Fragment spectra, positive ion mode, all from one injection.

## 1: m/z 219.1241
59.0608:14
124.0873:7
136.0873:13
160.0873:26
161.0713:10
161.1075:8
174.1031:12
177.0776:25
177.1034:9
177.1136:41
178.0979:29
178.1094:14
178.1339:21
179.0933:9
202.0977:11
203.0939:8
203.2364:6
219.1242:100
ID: Fragments: 178.0979 C9H12N3O+, 177.0776 C8H9N4O+, 174.1031 C10H12N3+, 160.0873 C9H10N3+, 136.0873 C7H10N3+, 59.0608 C2H7N2+. The ion is C11H15N4O+. Estimated probability 0.96. It comes off at 6.8 min.

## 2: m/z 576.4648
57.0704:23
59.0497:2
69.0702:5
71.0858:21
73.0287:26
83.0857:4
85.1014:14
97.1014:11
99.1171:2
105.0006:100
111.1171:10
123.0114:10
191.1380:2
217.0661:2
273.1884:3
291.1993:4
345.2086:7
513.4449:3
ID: C32H66NO5S+; most likely C32H62O5S as [M+NH4]+. No structure assigned. Class: Carboxylic acids and derivatives. Estimated probability 0.90. It comes off at 6.5 min.
Chance of each structure for C32H62O5S [M+NH4]+: CCCCCCCCCCCCCCOC(=O)CCS(=O)CCC(=O)OCCCCCCCCCCCC (in silico), p=20%; other, p=80%

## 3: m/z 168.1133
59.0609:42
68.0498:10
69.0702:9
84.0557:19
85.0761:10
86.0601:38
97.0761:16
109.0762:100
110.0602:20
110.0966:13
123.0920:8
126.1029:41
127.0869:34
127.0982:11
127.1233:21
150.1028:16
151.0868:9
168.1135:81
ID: Fragment formulas: 126.1029 C6H12N3+, 109.0762 C6H9N2+, 59.0609 C2H7N2+. The ion is C8H14N3O+. Estimated probability 0.99. It comes off at 7.7 min.

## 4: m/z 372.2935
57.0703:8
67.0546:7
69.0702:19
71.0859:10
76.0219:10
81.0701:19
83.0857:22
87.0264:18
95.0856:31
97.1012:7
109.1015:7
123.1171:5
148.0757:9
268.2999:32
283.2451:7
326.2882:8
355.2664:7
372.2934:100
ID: Best ion formula, uncertain: C21H42NO2S+. Estimated probability 0.59. It comes off at 6.1 min.

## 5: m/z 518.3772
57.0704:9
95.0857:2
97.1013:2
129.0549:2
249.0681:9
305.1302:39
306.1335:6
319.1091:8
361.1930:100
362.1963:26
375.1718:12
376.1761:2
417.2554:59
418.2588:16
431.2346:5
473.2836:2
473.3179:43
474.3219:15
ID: No annotation. It comes off at 6.0 min.

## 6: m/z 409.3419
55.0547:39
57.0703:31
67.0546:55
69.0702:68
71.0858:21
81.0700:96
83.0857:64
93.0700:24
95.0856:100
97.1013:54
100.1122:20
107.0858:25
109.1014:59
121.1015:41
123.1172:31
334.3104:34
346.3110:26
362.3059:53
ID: Peaks explained: 95.0856 C7H11+, 83.0857 C6H11+, 81.0700 C6H9+, 69.0702 C5H9+. The ion is C24H45N2O3+. Estimated probability 0.95. It comes off at 6.2 min.

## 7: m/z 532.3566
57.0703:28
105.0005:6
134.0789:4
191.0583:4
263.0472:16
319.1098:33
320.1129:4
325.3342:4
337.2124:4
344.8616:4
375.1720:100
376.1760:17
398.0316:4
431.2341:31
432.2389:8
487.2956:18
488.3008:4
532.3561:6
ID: No annotation. It comes off at 6.6 min.

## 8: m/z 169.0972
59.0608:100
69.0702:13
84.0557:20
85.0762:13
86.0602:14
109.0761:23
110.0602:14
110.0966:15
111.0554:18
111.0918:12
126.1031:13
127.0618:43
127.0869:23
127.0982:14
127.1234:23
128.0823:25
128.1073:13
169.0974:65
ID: Fragment formulas: 127.0869 C6H11N2O+, 111.0554 C5H7N2O+, 110.0966 C7H12N+, 110.0602 C6H8NO+, 109.0761 C6H9N2+, 59.0608 C2H7N2+. The ion is C8H13N2O2+. Estimated probability 0.99. It comes off at 7.0 min.

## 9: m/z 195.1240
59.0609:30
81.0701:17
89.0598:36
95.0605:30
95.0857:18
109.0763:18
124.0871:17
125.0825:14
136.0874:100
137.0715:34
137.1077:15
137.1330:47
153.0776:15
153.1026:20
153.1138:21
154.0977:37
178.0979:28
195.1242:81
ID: The ion is C9H15N4O+. This ion alone may not settle the call. Estimated probability 0.91. It comes off at 7.7 min.

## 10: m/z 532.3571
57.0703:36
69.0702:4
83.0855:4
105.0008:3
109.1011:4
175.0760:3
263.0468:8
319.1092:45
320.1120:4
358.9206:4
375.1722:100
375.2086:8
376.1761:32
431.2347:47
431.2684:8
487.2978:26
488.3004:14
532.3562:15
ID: No annotation. It comes off at 6.1 min.

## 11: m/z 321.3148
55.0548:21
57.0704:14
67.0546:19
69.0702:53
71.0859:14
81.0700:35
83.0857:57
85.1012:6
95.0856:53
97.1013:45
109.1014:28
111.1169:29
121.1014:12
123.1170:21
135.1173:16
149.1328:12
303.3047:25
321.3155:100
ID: Assigned ions: 97.1013 C7H13+, 95.0856 C7H11+, 83.0857 C6H11+, 69.0702 C5H9+. The ion is C22H41O+. Class: Fatty Acyls. Possibly formed in the source. Estimated probability 1.00. It comes off at 6.1 min.

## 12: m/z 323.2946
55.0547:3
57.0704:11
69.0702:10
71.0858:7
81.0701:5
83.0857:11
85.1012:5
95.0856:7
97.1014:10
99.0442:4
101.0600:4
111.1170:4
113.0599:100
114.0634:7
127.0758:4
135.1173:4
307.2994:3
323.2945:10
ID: Main product ions: 113.0599 C6H9O2+, 83.0857 C6H11+. The ion is C21H39O2+. Estimated probability 1.00. It comes off at 6.0 min.

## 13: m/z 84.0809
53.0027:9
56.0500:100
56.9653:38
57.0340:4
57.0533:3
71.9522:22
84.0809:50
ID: The ion is C5H10N+. Estimated probability 0.99. It comes off at 8.1 min.
Chance of each structure for C5H11NO [M+H-H2O]+: N-Butylformamide, CCCCNC=O, p=9%; Pentanamide, CCCCC(N)=O, p=5%; N-Isobutylformamide, CC(C)CNC=O, p=3%; Diethylformamide, CCN(C=O)CC, p=3%; other, p=80%

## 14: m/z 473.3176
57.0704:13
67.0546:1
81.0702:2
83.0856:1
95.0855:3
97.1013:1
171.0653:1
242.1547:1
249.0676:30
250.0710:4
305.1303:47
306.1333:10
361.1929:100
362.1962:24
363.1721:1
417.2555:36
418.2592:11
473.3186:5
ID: Fragments: 361.1929 C21H30O3P+, 305.1303 C17H22O3P+. C29H46O3P+; most likely C29H45O3P as [M+H]+. No structure assigned. Class: Benzene and substituted derivatives. Estimated probability 0.94. It comes off at 6.0 min.
Chance of each structure for C29H45O3P [M+H]+: CC(C)(C)c1ccc(OP(C)(=O)Oc2ccc(C(C)(C)C)cc2C(C)(C)C)c(C(C)(C)C)c1, p=25%; bis(2,4-ditert-butylphenyl) methyl phosphite, COP(Oc1ccc(C(C)(C)C)cc1C(C)(C)C)Oc1ccc(C(C)(C)C)cc1C(C)(C)C, p=14%; Cc1cc(C(C)(C)C)c(OP(O)Oc2ccc(C(C)(C)C)cc2C(C)(C)C)c(C(C)(C)C)c1, p=11%; other, p=50%

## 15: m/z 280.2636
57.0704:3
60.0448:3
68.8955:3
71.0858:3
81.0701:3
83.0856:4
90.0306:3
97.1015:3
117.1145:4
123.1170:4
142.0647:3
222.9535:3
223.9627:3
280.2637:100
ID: Fragments: 123.1170 C9H15+, 83.0856 C6H11+, 71.0858 C5H11+, 57.0704 C4H9+. The ion is C18H34NO+. Class: Fatty Acyls. Estimated probability 0.99. It comes off at 6.1 min.

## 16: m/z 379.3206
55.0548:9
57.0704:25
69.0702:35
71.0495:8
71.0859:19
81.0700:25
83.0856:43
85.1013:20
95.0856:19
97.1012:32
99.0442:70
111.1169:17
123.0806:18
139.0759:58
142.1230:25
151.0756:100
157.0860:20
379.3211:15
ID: Assigned ions: 151.0756 C9H11O2+, 139.0759 C8H11O2+, 99.0442 C5H7O2+, 83.0856 C6H11+. The ion is C24H43O3+. Estimated probability 0.93. It comes off at 5.9 min.

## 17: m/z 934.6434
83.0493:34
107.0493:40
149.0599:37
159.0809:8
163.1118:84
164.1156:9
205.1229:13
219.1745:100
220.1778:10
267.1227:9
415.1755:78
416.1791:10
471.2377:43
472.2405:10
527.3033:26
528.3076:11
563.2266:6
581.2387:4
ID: Fragment formulas: 415.1755 C23H27O7+, 219.1745 C15H23O+, 163.1118 C11H15O+. The ion is C56H88NO10+. Class: Benzene and substituted derivatives. Estimated probability 0.91. It comes off at 6.0 min.

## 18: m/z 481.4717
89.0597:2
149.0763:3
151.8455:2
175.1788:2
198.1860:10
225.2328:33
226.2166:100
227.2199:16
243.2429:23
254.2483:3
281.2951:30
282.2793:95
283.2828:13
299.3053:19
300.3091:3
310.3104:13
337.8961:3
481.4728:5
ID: Fragments: 282.2793 C18H36NO+, 226.2166 C14H28NO+, 225.2328 C14H29N2+. C30H61N2O2+; most likely C30H60N2O2 as [M+H]+. No structure assigned. Estimated probability 0.97. It comes off at 6.9 min.
Chance of each structure for C30H60N2O2 [M+H]+: CCCCCCCCCCCCCCCC(=O)NCCNC(=O)CCCCCCCCCCC (in silico), p=18%; other, p=82%

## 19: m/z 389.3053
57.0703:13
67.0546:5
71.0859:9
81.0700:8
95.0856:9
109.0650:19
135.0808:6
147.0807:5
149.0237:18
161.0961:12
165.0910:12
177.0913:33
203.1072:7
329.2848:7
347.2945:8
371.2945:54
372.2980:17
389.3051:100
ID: The ion is C25H41O3+. Estimated probability 0.98. It comes off at 6.0 min.

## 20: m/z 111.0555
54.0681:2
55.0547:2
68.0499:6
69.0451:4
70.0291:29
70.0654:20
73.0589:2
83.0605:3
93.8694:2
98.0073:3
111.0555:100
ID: Main product ions: 83.0605 C4H7N2+, 70.0291 C3H4NO+, 69.0451 C3H5N2+, 68.0499 C4H6N+. The ion is C5H7N2O+. Estimated probability 1.00. It comes off at 6.0 min.

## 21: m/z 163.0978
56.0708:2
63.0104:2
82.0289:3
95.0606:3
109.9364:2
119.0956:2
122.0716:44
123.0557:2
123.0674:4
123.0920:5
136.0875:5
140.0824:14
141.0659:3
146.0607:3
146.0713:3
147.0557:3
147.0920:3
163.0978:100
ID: Fragments: 136.0875 C7H10N3+, 123.0920 C7H11N2+, 123.0674 C5H7N4+, 122.0716 C6H8N3+. The ion is C8H11N4+. Estimated probability 1.00. It comes off at 6.6 min.

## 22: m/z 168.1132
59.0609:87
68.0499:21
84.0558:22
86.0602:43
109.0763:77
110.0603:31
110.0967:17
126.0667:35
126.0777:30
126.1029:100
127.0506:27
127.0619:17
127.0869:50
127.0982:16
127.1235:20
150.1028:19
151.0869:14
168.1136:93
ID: Fragments: 126.1029 C6H12N3+, 59.0609 C2H7N2+. The ion is C8H14N3O+. Estimated probability 0.96. It comes off at 7.4 min.

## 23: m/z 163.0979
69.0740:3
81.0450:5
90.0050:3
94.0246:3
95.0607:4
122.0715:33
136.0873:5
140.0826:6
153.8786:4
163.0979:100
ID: Peaks explained: 136.0873 C7H10N3+, 122.0715 C6H8N3+, 81.0450 C4H5N2+. The ion is C8H11N4+. Estimated probability 1.00. It comes off at 6.3 min.

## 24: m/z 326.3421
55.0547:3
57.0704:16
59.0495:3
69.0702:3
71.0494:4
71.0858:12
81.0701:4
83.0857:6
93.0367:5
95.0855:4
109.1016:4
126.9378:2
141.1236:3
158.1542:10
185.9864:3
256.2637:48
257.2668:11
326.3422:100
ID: Main product ions: 256.2637 C16H34NO+, 71.0858 C5H11+, 57.0704 C4H9+. The ion is C21H44NO+. Estimated probability 0.98. It comes off at 6.1 min.

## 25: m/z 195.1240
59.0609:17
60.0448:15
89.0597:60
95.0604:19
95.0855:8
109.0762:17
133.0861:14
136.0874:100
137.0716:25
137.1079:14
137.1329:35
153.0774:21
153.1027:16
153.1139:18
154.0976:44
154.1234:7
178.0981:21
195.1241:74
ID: The ion is C9H15N4O+. This ion alone may not settle the call. Estimated probability 0.92. It comes off at 7.2 min.

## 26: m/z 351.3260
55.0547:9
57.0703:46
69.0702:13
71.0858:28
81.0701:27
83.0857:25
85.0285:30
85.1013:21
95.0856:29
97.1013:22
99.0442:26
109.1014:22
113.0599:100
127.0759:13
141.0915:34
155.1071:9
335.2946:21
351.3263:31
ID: Assigned ions: 141.0915 C8H13O2+, 113.0599 C6H9O2+, 57.0703 C4H9+. Best ion formula, uncertain: C23H43O2+. Estimated probability 0.81. It comes off at 6.2 min.

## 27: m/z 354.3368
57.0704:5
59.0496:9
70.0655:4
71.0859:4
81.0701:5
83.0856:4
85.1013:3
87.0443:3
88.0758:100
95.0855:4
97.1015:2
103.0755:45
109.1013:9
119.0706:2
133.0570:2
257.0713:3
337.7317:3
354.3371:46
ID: Main product ions: 109.1013 C8H13+, 103.0755 C5H11O2+, 88.0758 C4H10NO+, 81.0701 C6H9+, 59.0496 C3H7O+, 57.0704 C4H9+. The ion is C22H44NO2+. Estimated probability 1.00. It comes off at 6.1 min.
Chance of each structure for C22H43NO2 [M+H]+: 1-morpholin-4-yloctadecan-1-one, CCCCCCCCCCCCCCCCCC(=O)N1CCOCC1, p=17%; other, p=83%

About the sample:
Organism or sample type: Mus musculus
Mass spectrometer: Q Exactive
Time: 10 weeks
Material: blood plasma
Project: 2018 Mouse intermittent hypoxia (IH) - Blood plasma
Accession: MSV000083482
